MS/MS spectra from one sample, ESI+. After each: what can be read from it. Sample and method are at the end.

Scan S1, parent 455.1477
• 69.0699 (4) C5H9+
• 81.0697 (4) C6H9+
• 95.0854 (4) C7H11+
• 107.0853 (3) C8H11+
• 109.1007 (3) C8H13+
• 121.1010 (3) C9H13+
• 391.1321 (18) C27H19O3+ (loss of CH2O2 + H2O)
• 392.1363 (4)
• 404.1021 (4)
• 405.1106 (8) C27H17O4+ (loss of CH6O2)
• 409.1423 (10) C27H21O4+ (loss of CH2O2)
• 411.1216 (3) C26H19O5+ (loss of C2H4O)
• 419.1269 (28) C28H19O4+ (loss of 2 H2O)
• 420.1320 (8)
• 422.1137 (17) C27H18O5+•
• 423.1201 (8) C27H19O5+ (loss of CH4O)
• 426.1427 (5)
• 437.1374 (72) C28H21O5+ (loss of H2O)
• 437.2628 (5)
• 438.1407 (13)
• 440.1251 (7) C27H20O6+•
• 455.1489 (100) C28H23O6+ precursor
Assignment: Tentative composition C28H23O6+. (p = 0.78). Eluted at 5.7 min.

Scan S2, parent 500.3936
• 57.0700 (15) C4H9+
• 67.0542 (29) C5H7+
• 69.0698 (26) C5H9+
• 71.0854 (10) C5H11+
• 81.0697 (63) C6H9+
• 83.0853 (39) C6H11+
• 93.0697 (12) C7H9+
• 95.0853 (75) C7H11+
• 97.1009 (37) C7H13+
• 107.0852 (10) C8H11+
• 109.1009 (61) C8H13+
• 111.1165 (18) C8H15+
• 121.1009 (21) C9H13+
• 123.1165 (35) C9H15+
• 135.1166 (24) C10H15+
• 137.1323 (23) C10H17+
• 149.1322 (13) C11H17+
• 151.1477 (12) C11H19+
• 301.2880 (21)
• 319.2985 (100) C22H39O+
• 320.3026 (12)
• 363.3242 (16) C24H43O2+
Assignment: C28H54NO6+; most likely C28H50O6 as [M+NH4]+. No structure assigned. (p = 0.93). Eluted at 9.3 min.

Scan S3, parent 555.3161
• 70.0650 (100) C4H8N+
• 86.0962 (9) C5H12N+
• 116.0703 (11) C5H10NO2+
• 120.0804 (5) C8H10N+
• 138.1273 (4) C9H16N+
• 169.1331 (56) C9H17N2O+
• 197.1280 (27) C10H17N2O2+
• 213.1227 (8) C10H17N2O3+
• 234.1481 (4) C14H20NO2+
• 237.1956 (6) C14H25N2O+
• 246.1116 (7) C14H16NO3+
• 312.1908 (7) C15H26N3O4+
• 331.2006 (33) C19H27N2O3+
• 341.1848 (8) C20H25N2O3+
• 359.1953 (38) C20H27N2O4+
• 360.1992 (4)
• 428.2527 (7) C24H34N3O4+
• 456.2475 (3)
• 458.2632 (8) C25H36N3O5+ (loss of C5H7NO)
• 527.3215 (22) C29H43N4O5+ (loss of CO)
• 555.3153 (32) C30H43N4O6+ precursor
Assignment: C30H43N4O6+; most likely C30H42N4O6 as [M+H]+. No structure assigned. Class: Peptidomimetics. (p = 1.00). Eluted at 6.3 min.

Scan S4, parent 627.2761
• 138.0522 (3) C5H9NNaO2+
• 237.1203 (3) C10H18N2NaO3+
• 295.1042 (4) C15H16N2NaO3+
• 334.1072 (2) C20H16NO4+
• 334.1724 (6) C15H25N3NaO4+
• 348.1667 (2) C19H23N3NaO2+
• 394.1721 (7) C20H25N3NaO4+
• 395.1751 (1)
• 410.1671 (1) C20H25N3NaO5+
• 431.1562 (5)
• 484.2190 (6) C27H31N3NaO4+
• 485.2226 (1)
• 491.2248 (12) C25H32N4NaO5+
• 492.2278 (2)
• 502.2295 (1) C27H33N3NaO5+
• 507.2204 (1) C25H32N4NaO6+
• 530.2249 (5) C28H33N3NaO6+ (loss of C5H7NO)
• 531.2268 (1)
• 583.2864 (1) C32H40N4NaO5+ (loss of CO2)
• 599.2820 (5) C32H40N4NaO6+ (loss of CO)
• 600.2839 (1)
• 627.2759 (100) C33H40N4NaO7+ precursor
Assignment: C33H40N4NaO7+; most likely C33H40N4O7 as [M+Na]+. No structure assigned. Another ion of the same compound would help confirm this. (p = 0.92). Eluted at 5.4 min.

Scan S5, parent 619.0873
• 191.0698 (14)
• 219.0647 (30)
• 229.0490 (61)
• 243.0645 (35)
• 259.0404 (28)
• 271.0592 (13)
• 286.0281 (12)
• 287.0003 (14)
• 287.0364 (41)
• 355.0259 (44)
• 555.0723 (75) C19H21F2N2O13S+ (loss of CH2O2 + H2O)
• 556.0758 (13)
• 557.0881 (34) C19H23F2N2O13S+ (loss of CH2O3)
• 558.0575 (19) C18H20F2N2O14S+•
• 573.0832 (89) C19H23F2N2O14S+ (loss of CH2O2)
• 574.0865 (15)
• 586.0543 (40) C19H20F2N2O15S+•
• 591.0933 (27) C19H25F2N2O15S+ (loss of CO)
• 601.0779 (57) C20H23F2N2O15S+ (loss of H2O)
• 602.0800 (10)
• 604.0644 (14) C19H22F2N2O16S+•
• 619.0876 (100) C20H25F2N2O16S+ precursor
Assignment: Ion C20H25F2N2O16S+; neutral C20H24F2N2O16S, RDBE 9; structure open. Eluted at 5.1 min.

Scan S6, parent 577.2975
• 138.0522 (2) C5H9NNaO2+
• 237.1202 (2) C10H18N2NaO3+
• 243.0648 (1) C14H11O4+
• 284.1248 (1) C15H19NNaO3+
• 295.1042 (4) C15H16N2NaO3+
• 334.1724 (5) C15H25N3NaO4+
• 348.1665 (2) C19H23N3NaO2+
• 381.1769 (4)
• 394.1721 (8) C20H25N3NaO4+
• 395.1747 (1)
• 434.2398 (4) C24H33N3NaO3+
• 435.2422 (1)
• 452.2497 (1)
• 463.2315 (1)
• 480.2451 (5) C25H35N3NaO5+ (loss of C5H7NO)
• 481.2471 (1)
• 491.2248 (17) C25H32N4NaO5+ (loss of C5H10O)
• 492.2282 (2)
• 533.3074 (1) C29H42N4NaO4+ (loss of CO2)
• 549.3033 (5) C29H42N4NaO5+ (loss of CO)
• 550.3063 (1)
• 577.2974 (100) C30H42N4NaO6+ precursor
Assignment: C30H42N4NaO6+; most likely C30H42N4O6 as [M+Na]+. No structure assigned. Class: Peptidomimetics. (p = 0.95). Eluted at 6.1 min.
Structure candidates for C30H42N4O6 [M+Na]+, most likely first: CC(C)CC1OC(=O)C2CCCN2C(=O)C(C(C)C)NC(=O)C2CCCN2C(=O)C(Cc2ccccc2)NC1=O (in silico), p=0.12; CCC(C)C1NC(=O)C(Cc2ccccc2)OC(=O)C2CCCN2C(=O)C(C(C)C)NC(=O)C2CCCN2C1=O (in silico), p=0.05; none of these, p=0.83

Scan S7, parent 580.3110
• 70.0650 (100) C4H8N+
• 98.0962 (9) C6H12N+
• 120.0805 (8) C8H10N+
• 169.1331 (66) C9H17N2O+
• 172.1115 (20) C12H14N+
• 197.1281 (30) C10H17N2O2+
• 268.1330 (13) C17H18NO2+
• 268.1651 (16) C13H22N3O3+
• 271.1796 (6) C17H23N2O+
• 286.1753 (15) C13H24N3O4+
• 296.1272 (6) C18H18NO3+
• 339.1696 (9) C20H23N2O3+
• 367.1642 (5) C21H23N2O4+
• 375.1681 (6)
• 393.1796 (17) C23H25N2O4+
• 421.2113 (12) C25H29N2O4+
• 436.2219 (10) C25H30N3O4+
• 438.2376 (5) C25H32N3O4+
• 492.2481 (20) C28H34N3O5+ (loss of C3H8N2O)
• 535.2907 (27) C30H39N4O5+ (loss of CH3NO)
• 563.2845 (32) C31H39N4O6+ (loss of NH3)
• 564.2885 (6)
Assignment: C31H42N5O6+; most likely C31H38N4O6 as [M+NH4]+. No structure assigned. (p = 1.00). Eluted at 5.9 min.
Structure candidates for C31H38N4O6 [M+NH4]+, most likely first: CC1NC(=O)C(C(C)C)NC(=O)C2CCCN2C(=O)C(Cc2ccccc2)NC(=O)C(Cc2ccccc2)OC1=O (in silico), p=0.18; none of these, p=0.82

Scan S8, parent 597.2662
• 138.0522 (2) C5H9NNaO2+
• 223.1047 (4) C9H16N2NaO3+
• 295.1044 (4) C15H16N2NaO3+
• 318.1093 (2) C18H17NNaO3+
• 320.1570 (7) C14H23N3NaO4+
• 334.1516 (2) C18H21N3NaO2+
• 337.2729 (1)
• 380.1567 (10) C19H23N3NaO4+
• 381.1599 (1)
• 415.1614 (5)
• 449.2116 (1)
• 454.2086 (3) C26H29N3NaO3+
• 472.2194 (1) C26H31N3NaO4+
• 477.2093 (14) C24H30N4NaO5+
• 478.2124 (2)
• 500.2141 (5) C27H31N3NaO5+ (loss of C5H7NO)
• 501.2181 (1)
• 537.3021 (3)
• 553.2761 (1) C31H38N4NaO4+ (loss of CO2)
• 569.2713 (7) C31H38N4NaO5+ (loss of CO)
• 570.2736 (1)
• 597.2645 (100) C32H38N4NaO6+ precursor
Assignment: C32H38N4NaO6+; most likely C32H38N4O6 as [M+Na]+. No structure assigned. Another ion of the same compound would help confirm this. (p = 0.92). Eluted at 5.9 min.

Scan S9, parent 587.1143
• 95.0490 (2) C6H7O+
• 151.0386 (2) C8H7O3+
• 243.0643 (3) C14H11O4+
• 265.0461 (6) C14H10NaO4+
• 273.0750 (3) C15H13O5+
• 280.0340 (3)
• 293.0410 (15) C15H10NaO5+
• 294.0489 (32) C15H11NaO5+•
• 295.0525 (3)
• 298.0440 (2)
• 485.1215 (2) C28H21O8+
• 507.1049 (3) C28H20NaO8+ (loss of CH4O4)
• 523.0962 (3)
• 525.1141 (7) C28H22NaO9+ (loss of CH2O3)
• 541.1107 (2) C28H22NaO10+ (loss of CH2O2)
• 543.1249 (24) C28H24NaO10+ (loss of CO2)
• 544.1286 (4)
• 551.0931 (12)
• 552.0975 (2)
• 569.1035 (20) C29H22NaO11+ (loss of H2O)
• 570.1099 (4) C29H23NaO11+•
• 587.1142 (100) C29H24NaO12+ precursor
Assignment: C29H24NaO12+; most likely C29H24O12 as [M+Na]+. No structure assigned. (p = 0.92). Eluted at 5.1 min.

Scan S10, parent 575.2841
• 70.0650 (100) C4H8N+
• 116.0703 (10) C5H10NO2+
• 120.0805 (11) C8H10N+
• 155.1174 (27) C8H15N2O+
• 156.1016 (4) C8H14NO2+
• 172.1116 (9) C12H14N+
• 183.1124 (18) C9H15N2O2+
• 213.1227 (5) C10H17N2O3+
• 246.1116 (5) C14H16NO3+
• 257.1642 (5) C16H21N2O+
• 263.1383 (6) C14H19N2O3+
• 268.1324 (5) C17H18NO2+
• 296.1270 (3)
• 298.1751 (6) C14H24N3O4+
• 365.1848 (21) C22H25N2O3+
• 375.1692 (6) C23H23N2O3+
• 393.1796 (24) C23H25N2O4+
• 450.2376 (3)
• 462.2375 (4)
• 478.2321 (6) C27H32N3O5+ (loss of C5H7NO)
• 547.2906 (15) C31H39N4O5+ (loss of CO)
• 575.2842 (15) C32H39N4O6+ precursor
Assignment: C32H39N4O6+; most likely C32H38N4O6 as [M+H]+. No structure assigned. Class: Peptidomimetics. (p = 0.99). Eluted at 5.9 min.

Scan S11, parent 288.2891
• 57.0700 (11) C4H9+
• 70.0650 (4) C4H8N+
• 71.0854 (9) C5H11+
• 81.0697 (1)
• 85.1010 (5) C6H13+
• 88.0755 (12) C4H10NO+
• 106.0860 (34) C4H12NO2+
• 133.1008 (1)
• 134.1042 (1)
• 139.0388 (1)
• 140.0419 (1)
• 165.0542 (10)
• 166.0576 (11)
• 206.0887 (1)
• 210.1355 (1)
• 232.1052 (3)
• 233.1122 (3)
• 243.0647 (1)
• 271.0594 (4)
• 288.2888 (100) C17H38NO2+ precursor
Assignment: Composition C17H38NO2+; not identified further. (p = 0.98). Eluted at 5.3 min.
Structure candidates for C17H34O2 [M+NH4]+, most likely first: Methyl hexadecanoate, CCCCCCCCCCCCCCCC(=O)OC, p=0.30; FA 17:0, CCCCCCCCCCCCCCCCC(=O)O, p=0.13; none of these, p=0.57

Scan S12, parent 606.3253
• 70.0650 (100) C4H8N+
• 116.0702 (8) C5H10NO2+
• 120.0804 (13) C8H10N+
• 169.1330 (47) C9H17N2O+
• 172.1118 (5) C12H14N+
• 197.1280 (20) C10H17N2O2+
• 213.1230 (10) C10H17N2O3+
• 246.1124 (7) C14H16NO3+
• 263.1385 (6) C14H19N2O3+
• 268.1333 (6) C17H18NO2+
• 296.1269 (5) C18H18NO3+
• 312.1914 (5) C15H26N3O4+
• 365.1845 (35) C22H25N2O3+
• 366.1886 (5)
• 375.1685 (5) C23H23N2O3+
• 393.1796 (42) C23H25N2O4+
• 462.2368 (7) C27H32N3O4+
• 490.2333 (4) C28H32N3O5+
• 492.2466 (10) C28H34N3O5+
• 561.3054 (24) C32H41N4O5+ (loss of CH3NO)
• 589.2998 (60) C33H41N4O6+ (loss of NH3)
• 590.3047 (12)
Assignment: C33H44N5O6+; most likely C33H40N4O6 as [M+NH4]+. No structure assigned. (p = 0.97). Eluted at 6.2 min.
Structure candidates for C33H40N4O6 [M+NH4]+, most likely first: CC(C)C1NC(=O)C2CCCN2C(=O)C(Cc2ccccc2)NC(=O)C(Cc2ccccc2)OC(=O)C2CCCN2C1=O (in silico), p=0.22; none of these, p=0.78

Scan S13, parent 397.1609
• 84.0443 (5)
• 102.0548 (5)
• 152.0339 (8)
• 159.1164 (4) C12H15+
• 170.0444 (9)
• 173.1320 (8) C13H17+
• 177.0519 (6) C8H10NaO3+
• 188.0550 (16)
• 199.1478 (4) C15H19+
• 201.1634 (4) C15H21+
• 227.1790 (4) C17H23+
• 229.1947 (6) C17H25+
• 243.1351 (5) C14H20NaO2+
• 295.1684 (3)
• 323.1608 (30) C19H24NaO3+ (loss of C2H2O3)
• 324.1633 (4)
• 352.1898 (14)
• 353.1934 (5)
• 370.2368 (5)
• 379.1506 (100) C21H24NaO5+ (loss of H2O)
• 380.1539 (14)
• 397.1605 (74) C21H26NaO6+ precursor
Assignment: C21H26NaO6+; most likely C21H26O6 as [M+Na]+. No structure assigned. (p = 0.92). Eluted at 5.5 min.

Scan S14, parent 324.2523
• 57.0700 (7) C4H9+
• 62.0601 (24) C2H8NO+
• 69.0698 (11) C5H9+
• 71.0854 (10) C5H11+
• 81.0696 (7) C6H9+
• 83.0853 (5) C6H11+
• 85.1009 (6) C6H13+
• 95.0853 (11) C7H11+
• 126.0545 (5) C6H8NO2+
• 135.1164 (5) C10H15+
• 137.1321 (8) C10H17+
• 150.0909 (13) C9H12NO+
• 168.1014 (6) C9H14NO2+
• 170.1170 (8) C9H16NO2+
• 182.1171 (19) C10H16NO2+
• 196.1327 (11) C11H18NO2+
• 210.1482 (15) C12H20NO2+
• 222.1482 (7) C13H20NO2+
• 224.1638 (9) C13H22NO2+
• 265.2157 (11) C17H29O2+ (loss of C2H5NO)
• 306.2419 (32) C19H32NO2+ (loss of H2O)
• 324.2523 (100) C19H34NO3+ precursor
Assignment: C19H34NO3+; most likely C19H33NO3 as [M+H]+. No structure assigned. (p = 0.82). Eluted at 7.0 min.

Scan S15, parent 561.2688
• 70.0650 (100) C4H8N+
• 116.0703 (13) C5H10NO2+
• 120.0805 (11) C8H10N+
• 141.1019 (17) C7H13N2O+
• 142.0860 (6) C7H12NO2+
• 169.0967 (22) C8H13N2O2+
• 169.1332 (5) C9H17N2O+
• 172.1116 (15) C12H14N+
• 217.1330 (6) C13H17N2O+
• 243.1487 (7) C15H19N2O+
• 263.1383 (8) C14H19N2O3+
• 268.1323 (6) C17H18NO2+
• 284.1597 (9) C13H22N3O4+
• 365.1847 (21) C22H25N2O3+
• 375.1691 (7) C23H23N2O3+
• 393.1796 (23) C23H25N2O4+
• 436.2221 (5) C25H30N3O4+
• 464.2164 (8) C26H30N3O5+ (loss of C5H7NO)
• 497.0859 (6)
• 533.2747 (17) C30H37N4O5+ (loss of CO)
• 543.0900 (6)
• 561.2675 (16) C31H37N4O6+ precursor
Assignment: C31H37N4O6+; most likely C31H36N4O6 as [M+H]+. No structure assigned. (p = 1.00). Eluted at 5.6 min.
Structure candidates for C31H36N4O6 [M+H]+, most likely first: CC1NC(=O)C2CCCN2C(=O)C(Cc2ccccc2)NC(=O)C(Cc2ccccc2)OC(=O)C2CCCN2C1=O (in silico), p=0.18; none of these, p=0.82

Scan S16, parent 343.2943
• 240.2315 (100) C15H30NO+
• 241.2350 (9)
Assignment: Composition C19H39N2O3+; not identified further. (p = 1.00). Eluted at 5.2 min.

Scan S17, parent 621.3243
• 69.0698 (8) C5H9+
• 81.0698 (7) C6H9+
• 83.0853 (9) C6H11+
• 95.0852 (8) C7H11+
• 97.1009 (8) C7H13+
• 191.0698 (6) C11H11O3+
• 217.0851 (6) C13H13O3+
• 219.0645 (46) C12H11O4+
• 243.0643 (14) C14H11O4+
• 245.0439 (7) C13H9O5+
• 261.0750 (100) C14H13O5+
• 262.0789 (7)
• 263.0543 (32) C13H11O6+
• 263.2360 (6) C18H31O+
• 269.0439 (17) C15H9O5+
• 281.2467 (7) C18H33O2+
• 287.0536 (6) C15H11O6+
• 299.2572 (9) C18H35O3+
• 305.0646 (53) C15H13O7+
• 323.0751 (8) C15H15O8+
• 577.2833 (21)
• 603.3131 (7) C33H47O10+ (loss of H2O)
Assignment: Formula only (level 4): C33H48O11, [M+H]+. Eluted at 6.9 min.

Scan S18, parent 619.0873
• 60.0445 (13) C2H6NO+
• 191.0697 (12)
• 219.0644 (27)
• 229.0491 (56)
• 243.0644 (31)
• 259.0403 (22)
• 287.0367 (31)
• 318.2988 (14)
• 322.2115 (10)
• 355.0260 (39)
• 543.0363 (10) C17H17F2N2O14S+ (loss of C3H8O2)
• 555.0724 (81) C19H21F2N2O13S+ (loss of CH2O2 + H2O)
• 556.0751 (13)
• 557.0871 (35) C19H23F2N2O13S+ (loss of CH2O3)
• 558.0587 (19) C18H20F2N2O14S+•
• 573.0825 (100) C19H23F2N2O14S+ (loss of CH2O2)
• 574.0873 (17)
• 586.0552 (44) C19H20F2N2O15S+•
• 591.0934 (28) C19H25F2N2O15S+ (loss of CO)
• 601.0781 (59) C20H23F2N2O15S+ (loss of H2O)
• 604.0643 (13) C19H22F2N2O16S+•
• 619.0880 (100) C20H25F2N2O16S+ precursor
Assignment: Level 4: C20H24F2N2O16S | [M+H]+. Eluted at 6.0 min.

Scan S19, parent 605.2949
• 70.0650 (100) C4H8N+
• 116.0703 (41) C5H10NO2+
• 120.0804 (11) C8H10N+
• 147.0436 (6) C9H7O2+
• 160.0752 (4)
• 169.1330 (47) C9H17N2O+
• 170.1170 (4) C9H16NO2+
• 172.1115 (7) C12H14N+
• 197.1279 (17) C10H17N2O2+
• 213.1227 (10) C10H17N2O3+
• 262.1065 (4)
• 266.1168 (8) C17H16NO2+
• 279.1331 (4)
• 284.1272 (5) C17H18NO3+
• 294.1116 (4)
• 312.1223 (4)
• 381.1796 (14) C22H25N2O4+
• 391.1639 (4) C23H23N2O4+
• 409.1745 (22) C23H25N2O5+
• 478.2321 (4)
• 577.3001 (12) C32H41N4O6+ (loss of CO)
• 605.2950 (14) C33H41N4O7+ precursor
Assignment: C33H41N4O7+; most likely C33H40N4O7 as [M+H]+. No structure assigned. (p = 0.99). Eluted at 5.4 min.

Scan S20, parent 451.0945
• 120.0441 (100) C7H6NO+
• 121.0474 (4)
• 256.0419 (4)
• 284.0367 (5) C15H10NO3S+
• 312.0315 (13) C16H10NO4S+
• 314.0471 (8) C16H12NO4S+
• 358.0367 (19) C17H12NO6S+ (loss of C6H7N)
• 376.0472 (22)
• 394.0698 (3)
• 410.1937 (4)
• 433.0841 (34) C23H17N2O5S+ (loss of H2O)
• 434.0887 (6)
• 451.0944 (34) C23H19N2O6S+ precursor
Assignment: C23H19N2O6S+; most likely C23H18N2O6S as [M+H]+. No structure assigned. (p = 0.95). Eluted at 5.5 min.

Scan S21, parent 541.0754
• 442.0674 (3)
• 443.0742 (3) C25H15O8+ (loss of C4H2O3)
• 452.0511 (2)
• 470.0615 (6)
• 471.0691 (9) C26H15O9+ (loss of C3H2O2)
• 481.0535 (2)
• 484.0408 (8)
• 485.0916 (4)
• 498.0566 (25) C27H14O10+•
• 499.0639 (61) C27H15O10+ (loss of C2H2O)
• 500.0676 (9)
• 513.0798 (22) C28H17O10+ (loss of CO)
• 514.0830 (4)
• 526.0513 (5)
• 541.0750 (100) C29H17O11+ precursor
Assignment: C29H17O11+; most likely C29H16O11 as [M+H]+. No structure assigned. (p = 0.81). Eluted at 5.9 min.

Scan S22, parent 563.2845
• 70.0650 (100) C4H8N+
• 72.0806 (6) C4H10N+
• 98.0962 (8) C6H12N+
• 120.0804 (13) C8H10N+
• 169.1331 (58) C9H17N2O+
• 172.1116 (19) C12H14N+
• 197.1280 (25) C10H17N2O2+
• 268.1324 (14) C17H18NO2+
• 268.1647 (12) C13H22N3O3+
• 271.1797 (5) C17H23N2O+
• 286.1754 (12) C13H24N3O4+
• 296.1272 (8) C18H18NO3+
• 339.1691 (6) C20H23N2O3+
• 365.1848 (7) C22H25N2O3+
• 367.1638 (8) C21H23N2O4+
• 393.1791 (19) C23H25N2O4+
• 421.2111 (8) C25H29N2O4+
• 436.2217 (10) C25H30N3O4+
• 464.2115 (7)
• 492.2479 (8) C28H34N3O5+ (loss of C3H5NO)
• 535.2903 (21) C30H39N4O5+ (loss of CO)
• 563.2844 (9) C31H39N4O6+ precursor
Assignment: C31H39N4O6+; most likely C31H38N4O6 as [M+H]+. No structure assigned. (p = 1.00). Eluted at 5.8 min.
Structure candidates for C31H38N4O6 [M+H]+, most likely first: CC1NC(=O)C(C(C)C)NC(=O)C2CCCN2C(=O)C(Cc2ccccc2)NC(=O)C(Cc2ccccc2)OC1=O (in silico), p=0.19; none of these, p=0.81

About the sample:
Sample origin: Alternaria
Acquired on: Q Exactive
Study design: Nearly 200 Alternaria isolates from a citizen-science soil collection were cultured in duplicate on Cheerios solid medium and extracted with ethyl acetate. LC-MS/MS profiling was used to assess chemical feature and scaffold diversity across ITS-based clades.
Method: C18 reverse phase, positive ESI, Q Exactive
Time: 3 weeks
Extract: ethyl acetate
Material: fungal culture extract
Study: Chemical and Genetic Fungal Diversity
